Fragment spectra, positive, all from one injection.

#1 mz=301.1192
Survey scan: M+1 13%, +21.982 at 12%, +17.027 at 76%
301.1189 100 = C16H17N2O4+ (precursor), 259.1085 98 = C14H15N2O3+ (C2H2O lost), 283.1082 36 = C16H15N2O3+ (H2O lost), 217.0979 34 = C12H13N2O2+ (C4H4O2 lost), 200.0712 24 = C12H10NO2+ (C4H7NO2 lost), 241.0976 13 = C14H13N2O2+ (C2H4O2 lost), 242.0817 10 = C14H12NO3+ (C2H5NO lost), 265.0970 4, 199.0868 4, 231.1124 2
-> The ion is C16H17N2O4+. Class: Benzene and substituted derivatives. Confidence 1.00. Eluted at 117 s. Collision energy 30.

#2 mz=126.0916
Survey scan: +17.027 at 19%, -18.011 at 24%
126.0917 100 = C7H12NO+ (precursor), 98.0603 51 = C5H8NO+ (C2H4 lost), 108.0446 3
-> The ion is C7H12NO+. Possibly formed in the source. Confidence 0.99. Eluted at 118 s. Collision energy 30.

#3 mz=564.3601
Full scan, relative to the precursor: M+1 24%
89.0599 100 = C4H9O2+, 133.0863 67 = C6H13O3+, 177.1130 22 = C8H17O4+, 547.3344 13 = C24H51O13+ (NH3 lost), 87.0445 12 = C4H7O2+, 271.0977 5, 221.1380 4 = C10H21O5+, 77.9232 2
-> Formula C24H50O13, ion [M+NH4]+. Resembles dodecaethylene glycol (OCCOCCOCCOCCOCCOCCOCCOCCOCCOCCOCCOCCO) but not peak for peak; possibly an isomer. Class: Organic oxygen compounds > Organooxygen compounds. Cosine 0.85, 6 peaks. Eluted at 120 s. Collision energy 30.

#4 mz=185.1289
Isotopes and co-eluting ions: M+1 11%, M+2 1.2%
126.0916 100 = C7H12NO+ (C2H5NO lost), 185.1289 34 = C9H17N2O2+ (precursor), 125.1076 30 = C7H13N2+ (C2H4O2 lost), 143.1182 19 = C7H15N2O+ (C2H2O lost), 100.0760 7 = C5H10NO+ (C4H7NO lost), 98.0602 3
-> The ion is C9H17N2O2+. Class: Pyrrolidines. Confidence 1.00. Eluted at 120 s. Collision energy 30.

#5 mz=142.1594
86.0967 100 = C5H12N+ (C4H8 lost), 96.0527 28, 57.0705 18 = C4H9+ (C5H11N lost), 60.9558 13
-> The ion is C9H20N+. Confidence 0.99. Eluted at 122 s. Collision energy 30.

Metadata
Source: Homo sapiens
Instrument: Thermo Q Exactive Plus Orbitrap
Material: jejunum lumen supernatant
Method: HILIC, positive mode
Time: time point 7
Run details: factor: Time point 7
Project: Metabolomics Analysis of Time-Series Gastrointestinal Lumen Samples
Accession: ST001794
